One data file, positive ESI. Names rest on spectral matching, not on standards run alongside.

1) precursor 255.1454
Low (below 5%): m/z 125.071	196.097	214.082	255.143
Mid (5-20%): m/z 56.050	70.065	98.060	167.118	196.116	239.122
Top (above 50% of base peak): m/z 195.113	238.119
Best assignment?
C11H19N4O3+; most likely C11H18N4O3 as [M+H]+. No structure assigned. Confidence 0.79. Retention 30 s.
Annotated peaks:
  56.050 C3H6N+
  70.065 C4H8N+
  98.060 C5H8NO+
  167.118 C9H15N2O+ (loss of C2H4N2O2)
  195.113 C10H15N2O2+ (loss of CH4N2O)
  196.097 C10H14NO3+ (loss of CH5N3)
  238.119 C11H16N3O3+ (loss of NH3)
  255.143 C11H19N4O3+ precursor
Ranked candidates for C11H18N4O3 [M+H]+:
  NC(=O)NCCCC1NC(=O)C2CCCN2C1=O (in silico) (0.20)
  other (0.80)

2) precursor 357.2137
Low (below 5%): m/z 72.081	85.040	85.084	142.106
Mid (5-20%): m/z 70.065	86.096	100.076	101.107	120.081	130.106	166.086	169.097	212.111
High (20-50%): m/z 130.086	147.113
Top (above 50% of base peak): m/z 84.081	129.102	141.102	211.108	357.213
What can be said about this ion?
Ion formula C16H29N4O5+; adduct and structure open. Confidence 0.99. Retention 31 s.
Annotated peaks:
  70.065 C4H8N+
  84.081 C5H10N+
  86.096 C5H12N+
  100.076 C5H10NO+
  101.107 C5H13N2+
  120.081 C8H10N+
  129.102 C6H13N2O+
  130.086 C6H12NO2+
  141.102 C7H13N2O+
  147.113 C6H15N2O2+
  166.086 C9H12NO2+
  169.097 C8H13N2O2+
  211.108 C10H15N2O3+
  357.213 C16H29N4O5+ precursor
Ranked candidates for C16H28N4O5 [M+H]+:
  PyroGlu-Val-Lys, CC(C)C(NC(=O)C1CCC(=O)N1)C(=O)NC(CCCCN)C(=O)O (0.26)
  other (0.74)

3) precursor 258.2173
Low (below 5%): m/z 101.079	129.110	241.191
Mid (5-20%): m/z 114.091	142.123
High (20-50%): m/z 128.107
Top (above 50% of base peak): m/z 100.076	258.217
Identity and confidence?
C13H28N3O2+; most likely C13H27N3O2 as [M+H]+. No structure assigned. Confidence 0.86. Retention 31 s.
Annotated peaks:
  100.076 C5H10NO+
  114.091 C6H12NO+
  128.107 C7H14NO+
  142.123 C8H16NO+
  241.191 C13H25N2O2+ (loss of NH3)
  258.217 C13H28N3O2+ precursor
Ranked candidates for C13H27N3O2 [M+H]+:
  CCCC(=O)NCCCCNCCCNC(C)=O (in silico) (0.12)
  CCCC(=O)NCCCNCCCCNC(C)=O (in silico) (0.07)
  other (0.81)

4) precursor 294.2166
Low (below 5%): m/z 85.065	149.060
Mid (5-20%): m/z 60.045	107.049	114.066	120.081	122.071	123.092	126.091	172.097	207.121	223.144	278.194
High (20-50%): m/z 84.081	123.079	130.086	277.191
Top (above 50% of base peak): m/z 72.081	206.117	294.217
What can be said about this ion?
Ion formula C16H28N3O2+; adduct and structure open. Confidence 0.99. Retention 33 s.
Annotated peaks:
  60.045 C2H6NO+
  72.081 C4H10N+
  84.081 C5H10N+
  85.065 C5H9O+
  107.049 C7H7O+
  114.066 C4H8N3O+
  120.081 C8H10N+
  122.071 C6H8N3+
  123.079 C6H9N3+•
  123.092 C7H11N2+
  126.091 C7H12NO+
  130.086 C6H12NO2+
  149.060 C9H9O2+
  206.117 C12H16NO2+ (loss of C4H12N2)
  223.144 C12H19N2O2+ (loss of C4H9N)
  277.191 C16H25N2O2+ (loss of NH3)
  294.217 C16H28N3O2+ precursor

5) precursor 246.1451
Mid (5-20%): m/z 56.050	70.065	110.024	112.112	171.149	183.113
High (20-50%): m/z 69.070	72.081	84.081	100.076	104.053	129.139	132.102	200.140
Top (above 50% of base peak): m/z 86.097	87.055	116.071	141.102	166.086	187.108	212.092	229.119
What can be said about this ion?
C10H20N3O4+; most likely C10H19N3O4 as [M+H]+. No structure assigned. Confidence 0.98. Retention 35 s.
Annotated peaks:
  56.050 C3H6N+
  69.070 C5H9+
  70.065 C4H8N+
  72.081 C4H10N+
  84.081 C5H10N+
  86.097 C5H12N+
  87.055 C3H7N2O+
  100.076 C5H10NO+
  110.024 C5H4NO2+
  112.112 C7H14N+
  116.071 C5H10NO2+
  129.139 C7H17N2+
  132.102 C6H14NO2+
  141.102 C7H13N2O+
  166.086 C9H12NO2+ (loss of CH8N2O2)
  171.149 C9H19N2O+ (loss of CHNO3)
  183.113 C9H15N2O2+ (loss of CH5NO2)
  187.108 C8H15N2O3+ (loss of C2H5NO)
  200.140 C9H18N3O2+ (loss of CH2O2)
  229.119 C10H17N2O4+ (loss of NH3)
Ranked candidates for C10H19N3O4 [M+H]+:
  Asparaginyl-Isoleucine, CCC(C)C(NC(=O)C(N)CC(N)=O)C(=O)O (0.11)
  Asn-Leu, CC(C)CC(NC(=O)C(N)CC(N)=O)C(=O)O (0.05)
  other (0.84)

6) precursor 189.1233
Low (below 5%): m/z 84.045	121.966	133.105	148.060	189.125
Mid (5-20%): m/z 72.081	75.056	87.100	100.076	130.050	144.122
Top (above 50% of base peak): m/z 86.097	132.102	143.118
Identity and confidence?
Ion formula C8H17N2O3+; adduct and structure open. Confidence 1.00. Retention 35 s.
Annotated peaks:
  72.081 C4H10N+
  75.056 C2H7N2O+
  86.097 C5H12N+
  100.076 C5H10NO+ (loss of C3H7NO2)
  130.050 C5H8NO3+ (loss of C3H9N)
  132.102 C6H14NO2+ (loss of C2H3NO)
  143.118 C7H15N2O+ (loss of CH2O2)
  189.125 C8H17N2O3+ precursor

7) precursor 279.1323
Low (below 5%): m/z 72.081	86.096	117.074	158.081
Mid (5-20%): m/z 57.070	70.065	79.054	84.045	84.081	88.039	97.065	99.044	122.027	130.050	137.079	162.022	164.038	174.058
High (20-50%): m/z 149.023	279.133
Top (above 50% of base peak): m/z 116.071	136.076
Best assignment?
C14H18N2O4, [M+H]+: tyrosyl-proline or an isomer (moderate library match). NC(Cc1ccc(O)cc1)C(=O)N1CCCC1C(=O)O. Retention 37 s.
Annotated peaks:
  70.065 C4H8N+
  72.081 C4H10N+
  84.045 C4H6NO+
  84.081 C5H10N+
  86.096 C5H12N+
  116.071 C5H10NO2+
  136.076 C8H10NO+
  149.023 C8H5O3+
  279.133 C14H19N2O4+ precursor

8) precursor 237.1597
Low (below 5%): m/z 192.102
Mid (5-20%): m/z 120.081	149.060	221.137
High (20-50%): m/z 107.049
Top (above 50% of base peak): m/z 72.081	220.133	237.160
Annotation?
Ion formula C13H21N2O2+; adduct and structure open. Confidence 1.00. Retention 38 s.
Annotated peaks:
  72.081 C4H10N+
  107.049 C7H7O+
  120.081 C8H10N+
  149.060 C9H9O2+ (loss of C4H12N2)
  220.133 C13H18NO2+ (loss of NH3)
  237.160 C13H21N2O2+ precursor

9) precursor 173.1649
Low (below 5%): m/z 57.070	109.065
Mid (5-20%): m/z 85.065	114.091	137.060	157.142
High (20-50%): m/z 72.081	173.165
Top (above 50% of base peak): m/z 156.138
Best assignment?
Ion formula C9H21N2O+; adduct and structure open. Class: Carboximidic acids and derivatives. Confidence 1.00. Retention 40 s.
Annotated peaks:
  57.070 C4H9+
  72.081 C4H10N+
  85.065 C5H9O+ (loss of C4H12N2)
  114.091 C6H12NO+ (loss of C3H9N)
  156.138 C9H18NO+ (loss of NH3)
  173.165 C9H21N2O+ precursor

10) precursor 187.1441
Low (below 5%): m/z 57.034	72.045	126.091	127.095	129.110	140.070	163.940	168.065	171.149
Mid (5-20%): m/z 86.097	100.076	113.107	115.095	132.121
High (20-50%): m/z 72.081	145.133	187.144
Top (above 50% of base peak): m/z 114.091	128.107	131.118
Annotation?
Ion formula C9H19N2O2+; adduct and structure open. Class: Carboxylic acids and derivatives. Confidence 1.00. Retention 40 s.
Annotated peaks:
  72.081 C4H10N+
  86.097 C5H12N+
  100.076 C5H10NO+ (loss of C4H9NO)
  113.107 C6H13N2+ (loss of C3H6O2)
  114.091 C6H12NO+ (loss of C3H7NO)
  126.091 C7H12NO+ (loss of C2H7NO)
  128.107 C7H14NO+ (loss of C2H5NO)
  131.118 C6H15N2O+ (loss of C3H4O)
  145.133 C7H17N2O+ (loss of C2H2O)
  187.144 C9H19N2O2+ precursor

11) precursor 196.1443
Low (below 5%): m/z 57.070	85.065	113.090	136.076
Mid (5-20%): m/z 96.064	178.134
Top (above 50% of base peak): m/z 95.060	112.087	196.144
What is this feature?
C10H18N3O+; most likely C10H17N3O as [M+H]+. No structure assigned. Confidence 1.00. Retention 41 s.
Annotated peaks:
  95.060 C5H7N2+
  112.087 C5H10N3+ (loss of C5H8O)
  178.134 C10H16N3+ (loss of H2O)
  196.144 C10H18N3O+ precursor

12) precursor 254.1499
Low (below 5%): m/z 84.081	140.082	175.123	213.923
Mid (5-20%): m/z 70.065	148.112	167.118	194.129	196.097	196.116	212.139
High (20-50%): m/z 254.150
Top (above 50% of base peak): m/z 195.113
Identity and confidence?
C12H20N3O3+; most likely C12H19N3O3 as [M+H]+. No structure assigned. Class: Carboxylic acids and derivatives. Confidence 0.95. Retention 41 s.
Annotated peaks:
  70.065 C4H8N+
  140.082 C6H10N3O+
  148.112 C10H14N+
  167.118 C9H15N2O+ (loss of C3H5NO2)
  175.123 C11H15N2+ (loss of CH5NO3)
  194.129 C10H16N3O+ (loss of C2H4O2)
  195.113 C10H15N2O2+ (loss of C2H5NO)
  196.097 C10H14NO3+ (loss of C2H6N2)
  212.139 C10H18N3O2+ (loss of C2H2O)
  254.150 C12H20N3O3+ precursor
Ranked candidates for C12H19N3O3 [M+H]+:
  CC(=O)NCCCC1NC(=O)C2CCCN2C1=O (in silico) (0.22)
  other (0.78)

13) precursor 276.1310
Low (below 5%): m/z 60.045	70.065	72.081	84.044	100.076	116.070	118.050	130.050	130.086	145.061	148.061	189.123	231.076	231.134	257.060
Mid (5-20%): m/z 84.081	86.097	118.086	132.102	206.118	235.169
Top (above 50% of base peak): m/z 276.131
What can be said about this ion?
C12H19N3NaO3+; most likely C12H19N3O3 as [M+Na]+. No structure assigned. Class: Carboxylic acids and derivatives. Another ion of the same compound would help confirm this. Confidence 0.90. Retention 42 s.
Annotated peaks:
  60.045 C2H6NO+
  70.065 C4H8N+
  72.081 C4H10N+
  84.044 C4H6NO+
  84.081 C5H10N+
  86.097 C5H12N+
  100.076 C5H10NO+
  116.070 C5H10NO2+
  118.050 C4H8NO3+
  118.086 C5H12NO2+
  130.050 C5H8NO3+
  130.086 C6H12NO2+
  132.102 C6H14NO2+
  145.061 C5H9N2O3+
  189.123 C8H17N2O3+ (loss of C4H2NNa)
  206.118 C12H16NO2+ (loss of H3N2NaO)
  231.134 C11H18N3NaO+•
  276.131 C12H19N3NaO3+ precursor

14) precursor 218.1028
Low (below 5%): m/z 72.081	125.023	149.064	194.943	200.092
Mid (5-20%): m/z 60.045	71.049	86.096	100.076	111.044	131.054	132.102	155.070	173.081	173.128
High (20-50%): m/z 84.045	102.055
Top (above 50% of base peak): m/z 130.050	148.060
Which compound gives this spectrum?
C9H16NO5+; most likely C9H15NO5 as [M+H]+. No structure assigned. Confidence 0.94. Retention 42 s.
Annotated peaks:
  60.045 C2H6NO+
  71.049 C4H7O+
  84.045 C4H6NO+
  86.096 C5H12N+
  100.076 C5H10NO+
  102.055 C4H8NO2+
  111.044 C6H7O2+
  130.050 C5H8NO3+ (loss of C4H8O2)
  132.102 C6H14NO2+ (loss of C3H2O3)
  148.060 C5H10NO4+ (loss of C4H6O)
  155.070 C8H11O3+ (loss of CH5NO2)
  173.081 C8H13O4+ (loss of CH3NO)
Ranked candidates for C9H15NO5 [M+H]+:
  2-(butanoylamino)pentanedioic acid, CCCC(=O)NC(CCC(=O)O)C(=O)O (0.42)
  other (0.58)

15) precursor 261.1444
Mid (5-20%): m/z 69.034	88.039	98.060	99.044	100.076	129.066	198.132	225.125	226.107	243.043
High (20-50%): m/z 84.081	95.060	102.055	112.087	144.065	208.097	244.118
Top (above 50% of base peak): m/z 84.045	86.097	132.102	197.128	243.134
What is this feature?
C11H21N2O5+; most likely C11H20N2O5 as [M+H]+. No structure assigned. Confidence 0.94. Retention 42 s.
Annotated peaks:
  69.034 C4H5O+
  84.045 C4H6NO+
  84.081 C5H10N+
  86.097 C5H12N+
  88.039 C3H6NO2+
  95.060 C5H7N2+
  98.060 C5H8NO+
  99.044 C5H7O2+
  100.076 C5H10NO+
  102.055 C4H8NO2+
  129.066 C5H9N2O2+
  132.102 C6H14NO2+
  144.065 C6H10NO3+
  197.128 C10H17N2O2+ (loss of CH2O2 + H2O)
  208.097 C11H14NO3+ (loss of 2 H2O + NH3)
  225.125 C11H17N2O3+ (loss of 2 H2O)
  226.107 C11H16NO4+ (loss of H2O + NH3)
  243.134 C11H19N2O4+ (loss of H2O)
  244.118 C11H18NO5+ (loss of NH3)
Ranked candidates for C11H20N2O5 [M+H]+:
  Glu-Leu, CC(C)CC(NC(=O)C(N)CCC(=O)O)C(=O)O (0.18)
  glutamylisoleucine, CCC(C)C(NC(=O)C(N)CCC(=O)O)C(=O)O (0.10)
  other (0.72)

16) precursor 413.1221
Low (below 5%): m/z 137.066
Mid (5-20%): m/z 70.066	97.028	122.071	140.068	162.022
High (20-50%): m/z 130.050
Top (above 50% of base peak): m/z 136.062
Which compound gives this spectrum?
C15H21N6O6S+; most likely C15H20N6O6S as [M+H]+. No structure assigned. Confidence 0.95. Retention 43 s.
Annotated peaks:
  70.066 C4H8N+
  97.028 C5H5O2+
  122.071 C6H8N3+
  130.050 C5H8NO3+
  136.062 C5H6N5+
  162.022 C5H8NO3S+
Ranked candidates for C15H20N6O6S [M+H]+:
  CC(=O)NC(CSCC1OC(n2cnc3c(N)ncnc32)C(O)C1O)C(=O)O (in silico) (0.22)
  other (0.78)

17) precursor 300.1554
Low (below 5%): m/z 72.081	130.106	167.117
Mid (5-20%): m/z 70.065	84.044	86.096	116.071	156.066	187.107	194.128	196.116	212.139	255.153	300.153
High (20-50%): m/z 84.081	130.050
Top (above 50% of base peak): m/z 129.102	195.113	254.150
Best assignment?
C13H22N3O5+; most likely C13H21N3O5 as [M+H]+. No structure assigned. Confidence 0.82. Retention 47 s.
Annotated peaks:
  70.065 C4H8N+
  72.081 C4H10N+
  84.044 C4H6NO+
  84.081 C5H10N+
  86.096 C5H12N+
  116.071 C5H10NO2+
  129.102 C6H13N2O+
  130.050 C5H8NO3+
  156.066 C7H10NO3+
  187.107 C8H15N2O3+
  194.128 C10H16N3O+
  195.113 C10H15N2O2+
  212.139 C10H18N3O2+ (loss of C3H4O3)
  254.150 C12H20N3O3+ (loss of CH2O2)
  300.153 C13H22N3O5+ precursor
Ranked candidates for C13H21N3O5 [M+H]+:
  CC(=O)NC(CCC(=O)NC1CCCCNC1=O)C(=O)O (in silico) (0.14)
  CC(=O)NC(CCCCN)C(=O)N1C(=O)CCC1C(=O)O (in silico) (0.03)
  CC(=O)NCCCCC(NC(=O)C1CCC(=O)N1)C(=O)O (in silico) (0.03)
  other (0.80)

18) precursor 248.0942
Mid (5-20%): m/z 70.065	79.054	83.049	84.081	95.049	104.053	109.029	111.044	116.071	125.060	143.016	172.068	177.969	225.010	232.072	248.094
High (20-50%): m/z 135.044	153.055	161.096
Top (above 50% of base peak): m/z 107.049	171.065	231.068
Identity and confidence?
Ion formula C10H18NO4S+; adduct and structure open. Confidence 0.99. Retention 48 s.
Annotated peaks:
  79.054 C6H7+
  83.049 C5H7O+
  95.049 C6H7O+
  107.049 C7H7O+
  109.029 C6H5O2+
  111.044 C6H7O2+
  125.060 C7H9O2+
  135.044 C8H7O2+
  143.016 C6H7O2S+
  153.055 C8H9O3+ (loss of C2H9NOS)
  171.065 C8H11O4+ (loss of C2H7NS)
  231.068 C10H15O4S+ (loss of NH3)
  248.094 C10H18NO4S+ precursor

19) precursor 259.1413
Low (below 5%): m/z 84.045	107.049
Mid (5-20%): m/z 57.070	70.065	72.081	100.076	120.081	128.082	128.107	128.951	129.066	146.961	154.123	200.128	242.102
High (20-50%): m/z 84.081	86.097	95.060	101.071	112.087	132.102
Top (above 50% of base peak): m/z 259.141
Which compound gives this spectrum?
C13H20N2NaO2+; most likely C13H20N2O2 as [M+Na]+. No structure assigned. Class: Benzene and substituted derivatives. Another ion of the same compound would help confirm this. Confidence 0.92. Retention 48 s.
Annotated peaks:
  57.070 C4H9+
  70.065 C4H8N+
  72.081 C4H10N+
  84.045 C4H6NO+
  84.081 C5H10N+
  86.097 C5H12N+
  95.060 C5H7N2+
  100.076 C5H10NO+
  101.071 C4H9N2O+
  107.049 C7H7O+
  120.081 C8H10N+
  128.107 C7H14NO+
  129.066 C5H9N2O2+
  132.102 C6H14NO2+
  154.123 C9H16NO+
  200.128 C11H17N2Na+•
  259.141 C13H20N2NaO2+ precursor

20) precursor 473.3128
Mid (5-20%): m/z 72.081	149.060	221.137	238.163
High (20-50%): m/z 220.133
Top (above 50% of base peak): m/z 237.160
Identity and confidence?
Ion formula C26H41N4O4+; adduct and structure open. Confidence 0.91. Retention 50 s.
Annotated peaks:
  72.081 C4H10N+
  149.060 C9H9O2+
  220.133 C13H18NO2+
  237.160 C13H21N2O2+

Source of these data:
Organism or sample type: Rattus norvegicus
Mass spectrometer: Q Exactive
Sample: material: feces
Title: ONR RatStudy
Keywords: Sleep Deprivation
